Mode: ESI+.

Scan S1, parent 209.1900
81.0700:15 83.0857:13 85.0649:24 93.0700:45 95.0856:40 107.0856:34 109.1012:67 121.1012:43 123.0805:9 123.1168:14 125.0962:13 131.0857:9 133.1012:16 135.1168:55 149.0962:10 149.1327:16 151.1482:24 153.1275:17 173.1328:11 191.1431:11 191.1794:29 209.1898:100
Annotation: Fragments: 135.1168 C10H15+, 121.1012 C9H13+, 109.1012 C8H13+, 93.0700 C7H9+. The ion is C14H25O+. Confidence 1.00. It comes off at 587 s.

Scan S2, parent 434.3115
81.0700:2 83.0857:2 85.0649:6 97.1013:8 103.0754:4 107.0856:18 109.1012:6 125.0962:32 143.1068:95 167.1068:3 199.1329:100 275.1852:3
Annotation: Main product ions: 199.1329 C11H19O3+, 143.1068 C8H15O2+, 125.0962 C8H13O+, 107.0856 C8H11+. Ion C22H44NO7+, likely [M+NH4]+ of C22H40O7; structure open. Confidence 0.90. It comes off at 595 s.

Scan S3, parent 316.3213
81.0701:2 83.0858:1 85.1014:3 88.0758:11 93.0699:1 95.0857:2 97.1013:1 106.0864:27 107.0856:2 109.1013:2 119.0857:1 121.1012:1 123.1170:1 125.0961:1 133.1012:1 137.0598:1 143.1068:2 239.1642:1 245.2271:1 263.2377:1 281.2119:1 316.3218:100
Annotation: Assigned ions: 143.1068 C8H15O2+, 95.0857 C7H11+, 85.1014 C6H13+. The ion is C19H42NO2+. Confidence 1.00. It comes off at 575 s.

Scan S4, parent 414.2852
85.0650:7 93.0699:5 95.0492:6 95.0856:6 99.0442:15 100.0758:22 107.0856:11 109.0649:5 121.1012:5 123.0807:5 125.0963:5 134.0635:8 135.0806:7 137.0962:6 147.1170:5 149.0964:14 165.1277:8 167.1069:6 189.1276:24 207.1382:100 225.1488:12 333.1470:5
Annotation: Fragments: 207.1382 C13H19O2+, 189.1276 C13H17O+, 149.0964 C10H13O+, 99.0442 C5H7O2+. The ion is C22H40NO6+. Confidence 0.91. It comes off at 577 s.

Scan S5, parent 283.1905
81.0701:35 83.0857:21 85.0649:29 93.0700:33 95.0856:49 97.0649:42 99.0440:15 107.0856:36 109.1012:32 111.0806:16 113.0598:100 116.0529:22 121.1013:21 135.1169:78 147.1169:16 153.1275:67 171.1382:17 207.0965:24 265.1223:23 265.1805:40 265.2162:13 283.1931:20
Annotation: Fragments: 153.1275 C10H17O+, 135.1169 C10H15+, 113.0598 C6H9O2+. The ion is C16H27O4+. Confidence 1.00. It comes off at 593 s.

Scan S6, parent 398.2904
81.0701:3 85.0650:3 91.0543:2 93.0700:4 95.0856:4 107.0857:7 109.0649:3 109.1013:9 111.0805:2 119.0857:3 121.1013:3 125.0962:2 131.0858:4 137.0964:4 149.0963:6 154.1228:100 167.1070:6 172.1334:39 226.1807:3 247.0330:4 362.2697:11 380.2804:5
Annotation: Fragment formulas: 172.1334 C9H18NO2+, 154.1228 C9H16NO+. Ion C22H40NO5+, likely [M+H]+ of C22H39NO5; structure open. Class: Fatty Acyls. Confidence 0.97. It comes off at 567 s.
Chance of each structure for C22H39NO5 [M+H]+: 0.10 O=C(O)CCCCCCCCCCCC(=O)NCC1(CC(=O)O)CCCCC1 (in silico) | 0.90 none of these

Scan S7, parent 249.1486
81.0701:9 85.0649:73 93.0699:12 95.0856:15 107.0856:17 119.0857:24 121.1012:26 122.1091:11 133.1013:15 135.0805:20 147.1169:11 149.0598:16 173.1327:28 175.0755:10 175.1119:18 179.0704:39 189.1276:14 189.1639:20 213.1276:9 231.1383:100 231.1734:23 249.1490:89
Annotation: Assigned ions: 231.1383 C15H19O2+, 179.0704 C10H11O3+, 173.1327 C13H17+, 85.0649 C5H9O+. Ion C15H21O3+, likely [M+H]+ of C15H20O3; structure open. Confidence 0.87. It comes off at 590 s.

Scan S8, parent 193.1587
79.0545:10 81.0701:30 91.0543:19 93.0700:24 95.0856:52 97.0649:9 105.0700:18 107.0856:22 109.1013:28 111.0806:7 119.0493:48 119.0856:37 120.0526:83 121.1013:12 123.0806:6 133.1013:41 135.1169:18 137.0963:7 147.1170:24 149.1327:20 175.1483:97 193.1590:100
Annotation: Fragments: 175.1483 C13H19+, 95.0856 C7H11+. The ion is C13H21O+. May be an in-source fragment. Confidence 1.00. It comes off at 565 s.

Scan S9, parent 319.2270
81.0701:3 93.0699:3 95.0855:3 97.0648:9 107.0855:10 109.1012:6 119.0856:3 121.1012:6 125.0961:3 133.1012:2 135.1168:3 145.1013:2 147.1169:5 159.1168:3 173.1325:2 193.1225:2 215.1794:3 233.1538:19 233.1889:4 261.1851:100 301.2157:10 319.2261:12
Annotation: Assigned ions: 301.2157 C20H29O2+, 261.1851 C17H25O2+, 233.1538 C15H21O2+, 107.0855 C8H11+. The ion is C20H31O3+. Confidence 1.00. It comes off at 596 s.

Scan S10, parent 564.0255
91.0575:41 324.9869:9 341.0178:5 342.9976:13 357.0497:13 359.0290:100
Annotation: No confident match or formula. It comes off at 574 s.

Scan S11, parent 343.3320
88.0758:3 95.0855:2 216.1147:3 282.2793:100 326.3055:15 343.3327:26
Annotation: Fragment formulas: 326.3055 C20H40NO2+, 282.2793 C18H36NO+. Ion C20H43N2O2+, likely [M+H]+ of C20H42N2O2; structure open. Confidence 0.99. It comes off at 588 s.
Chance of each structure for C20H42N2O2 [M+H]+: 0.16 N-[2-(2-hydroxyethylamino)ethyl]hexadecanamide, CCCCCCCCCCCCCCCC(=O)NCCNCCO | 0.06 CCCCCCCCCCCCCCCC(=O)N(CCN)CCO (in silico) | 0.78 none of these

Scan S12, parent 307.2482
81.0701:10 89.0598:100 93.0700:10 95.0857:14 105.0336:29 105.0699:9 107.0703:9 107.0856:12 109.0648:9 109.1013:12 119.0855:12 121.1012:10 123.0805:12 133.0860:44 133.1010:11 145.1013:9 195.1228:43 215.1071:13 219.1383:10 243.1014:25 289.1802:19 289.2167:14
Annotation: Peaks explained: 133.0860 C6H13O3+, 89.0598 C4H9O2+. Ion C16H35O5+, likely [M+H]+ of C16H34O5; structure open. Class: Organooxygen compounds. Confidence 0.98. It comes off at 579 s.
Chance of each structure for C16H34O5 [M+H]+: 0.28 CCCCCCCCOCCOCCOCCOCCO | 0.72 none of these

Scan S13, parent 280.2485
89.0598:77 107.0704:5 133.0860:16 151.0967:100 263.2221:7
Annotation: Assigned ions: 263.2221 C14H31O4+, 151.0967 C6H15O4+, 107.0704 C4H11O3+. Ion C14H34NO4+, likely [M+NH4]+ of C14H30O4; structure open. Class: Organooxygen compounds. Confidence 0.99. It comes off at 576 s.
Chance of each structure for C14H30O4 [M+NH4]+: 0.43 2-[2-(2-octoxyethoxy)ethoxy]ethanol, CCCCCCCCOCCOCCOCCO | 0.57 none of these

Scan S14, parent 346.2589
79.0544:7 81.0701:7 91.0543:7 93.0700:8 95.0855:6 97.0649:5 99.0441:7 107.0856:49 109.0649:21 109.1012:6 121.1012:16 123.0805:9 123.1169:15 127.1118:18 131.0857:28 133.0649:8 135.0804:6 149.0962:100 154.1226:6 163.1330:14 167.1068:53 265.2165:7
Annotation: Fragment formulas: 167.1068 C10H15O2+, 149.0962 C10H13O+, 131.0857 C10H11+, 107.0856 C8H11+. The ion is C18H36NO5+. Confidence 0.99. It comes off at 589 s.

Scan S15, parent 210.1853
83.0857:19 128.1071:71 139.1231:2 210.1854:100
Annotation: Peaks explained: 128.1071 C7H14NO+, 83.0857 C6H11+. Ion C13H24NO+, likely [M+H]+ of C13H23NO; structure open. Confidence 0.91. It comes off at 592 s.

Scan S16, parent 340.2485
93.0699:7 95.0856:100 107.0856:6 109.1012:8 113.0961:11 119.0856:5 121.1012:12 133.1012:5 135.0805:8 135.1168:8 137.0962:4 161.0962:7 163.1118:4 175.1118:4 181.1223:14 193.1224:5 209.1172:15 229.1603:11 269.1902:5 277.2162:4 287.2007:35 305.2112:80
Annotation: Peaks explained: 305.2112 C19H29O3+, 95.0856 C7H11+. Ion C19H34NO4+, likely [M+NH4]+ of C19H30O4; structure open. Confidence 0.97. It comes off at 569 s.

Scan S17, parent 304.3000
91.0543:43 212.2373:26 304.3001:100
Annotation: Fragment formulas: 212.2373 C14H30N+, 91.0543 C7H7+. [M]+ of C21H38N: Benzododecinium, CCCCCCCCCCCC[N+](C)(C)Cc1ccccc1, or an isomer much like it. Class: Benzene and substituted derivatives. Confidence 0.97. It comes off at 592 s.
Chance of each structure for C21H38N [M]+: 0.97 Benzododecinium, CCCCCCCCCCCC[N+](C)(C)Cc1ccccc1 | 0.03 none of these

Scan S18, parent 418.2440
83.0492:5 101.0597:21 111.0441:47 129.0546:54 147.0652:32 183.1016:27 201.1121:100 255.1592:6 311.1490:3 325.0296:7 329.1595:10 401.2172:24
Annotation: Fragment formulas: 201.1121 C10H17O4+, 129.0546 C6H9O3+, 111.0441 C6H7O2+. Tentative: (AA-BD)2 cylic (C20H32O8, [M+NH4]+), O=C1CCCCC(=O)OCCCCOC(=O)CCCCC(=O)OCCCCO1, or a close isomer. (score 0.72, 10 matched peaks). It comes off at 575 s.

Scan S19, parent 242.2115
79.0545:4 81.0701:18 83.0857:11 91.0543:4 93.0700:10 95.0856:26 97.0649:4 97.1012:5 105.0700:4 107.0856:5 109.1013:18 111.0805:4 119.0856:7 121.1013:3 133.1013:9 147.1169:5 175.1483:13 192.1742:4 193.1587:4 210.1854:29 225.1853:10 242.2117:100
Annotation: Main product ions: 210.1854 C13H24NO+, 109.1013 C8H13+, 95.0856 C7H11+, 81.0701 C6H9+. The ion is C14H28NO2+. Confidence 1.00. It comes off at 564 s.

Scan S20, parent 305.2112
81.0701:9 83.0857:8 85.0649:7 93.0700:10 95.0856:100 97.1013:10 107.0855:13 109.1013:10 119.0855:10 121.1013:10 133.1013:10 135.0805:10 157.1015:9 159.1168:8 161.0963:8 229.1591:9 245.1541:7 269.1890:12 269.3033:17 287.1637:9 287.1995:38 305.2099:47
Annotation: Fragments: 135.0805 C9H11O+, 107.0855 C8H11+, 95.0856 C7H11+. The ion is C19H29O3+. Confidence 1.00. Possibly an in-source product of S16. It comes off at 571 s.

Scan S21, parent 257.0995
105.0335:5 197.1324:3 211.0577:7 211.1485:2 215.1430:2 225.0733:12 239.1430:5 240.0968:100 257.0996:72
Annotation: Fragments: 225.0733 C15H13S+, 211.0577 C14H11S+, 105.0335 C7H5O+. Ion C16H17OS+, likely [M+H]+ of C16H16OS; structure open. Confidence 0.90. It comes off at 588 s.
Chance of each structure for C16H16OS [M+H]+: 0.04 3-ethyl-8-methyl-6H-benzo[c]thiochromene 5-oxide, CCc1ccc2c(c1)S(=O)Cc1cc(C)ccc1-2 | 0.03 2,9,9-trimethylthioxanthene 10-oxide, Cc1ccc2c(c1)C(C)(C)c1ccccc1S2=O | 0.03 CCc1ccc2c(c1)S(=O)c1cc(CC)ccc1-2 (in silico) | 0.90 none of these

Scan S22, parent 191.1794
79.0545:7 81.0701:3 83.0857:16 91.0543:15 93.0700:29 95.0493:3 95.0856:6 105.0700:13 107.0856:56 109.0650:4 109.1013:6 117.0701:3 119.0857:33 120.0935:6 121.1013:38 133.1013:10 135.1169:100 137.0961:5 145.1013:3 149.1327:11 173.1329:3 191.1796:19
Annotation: Assigned ions: 135.1169 C10H15+, 121.1013 C9H13+, 119.0857 C9H11+, 107.0856 C8H11+. The ion is C14H23+. Confidence 1.00. It comes off at 586 s.

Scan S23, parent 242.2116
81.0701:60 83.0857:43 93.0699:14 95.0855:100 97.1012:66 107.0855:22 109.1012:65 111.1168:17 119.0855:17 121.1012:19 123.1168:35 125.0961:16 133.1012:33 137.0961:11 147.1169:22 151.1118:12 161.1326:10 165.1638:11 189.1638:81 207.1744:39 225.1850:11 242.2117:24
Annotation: Fragments: 189.1638 C14H21+, 97.1012 C7H13+, 95.0855 C7H11+. The ion is C14H28NO2+. Confidence 1.00. It comes off at 591 s.

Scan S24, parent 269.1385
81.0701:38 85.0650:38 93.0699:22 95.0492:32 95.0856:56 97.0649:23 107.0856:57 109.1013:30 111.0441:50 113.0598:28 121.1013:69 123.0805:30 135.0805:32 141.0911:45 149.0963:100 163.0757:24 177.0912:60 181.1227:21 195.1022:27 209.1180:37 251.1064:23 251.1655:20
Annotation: Fragment formulas: 177.0912 C11H13O2+, 149.0963 C10H13O+, 121.1013 C9H13+, 111.0441 C6H7O2+, 107.0856 C8H11+, 95.0856 C7H11+. The ion is C14H21O5+. Confidence 1.00. It comes off at 573 s.

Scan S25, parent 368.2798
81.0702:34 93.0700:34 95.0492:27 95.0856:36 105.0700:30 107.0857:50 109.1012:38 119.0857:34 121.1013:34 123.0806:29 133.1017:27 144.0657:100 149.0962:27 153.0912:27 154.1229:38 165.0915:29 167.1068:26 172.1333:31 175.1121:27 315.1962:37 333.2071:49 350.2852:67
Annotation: Assigned ions: 154.1229 C9H16NO+, 144.0657 C6H10NO3+, 109.1012 C8H13+, 107.0857 C8H11+. The ion is C21H38NO4+. Confidence 0.91. It comes off at 571 s.

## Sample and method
Source given for the study: environmental samples
MS platform: Q Exactive
Study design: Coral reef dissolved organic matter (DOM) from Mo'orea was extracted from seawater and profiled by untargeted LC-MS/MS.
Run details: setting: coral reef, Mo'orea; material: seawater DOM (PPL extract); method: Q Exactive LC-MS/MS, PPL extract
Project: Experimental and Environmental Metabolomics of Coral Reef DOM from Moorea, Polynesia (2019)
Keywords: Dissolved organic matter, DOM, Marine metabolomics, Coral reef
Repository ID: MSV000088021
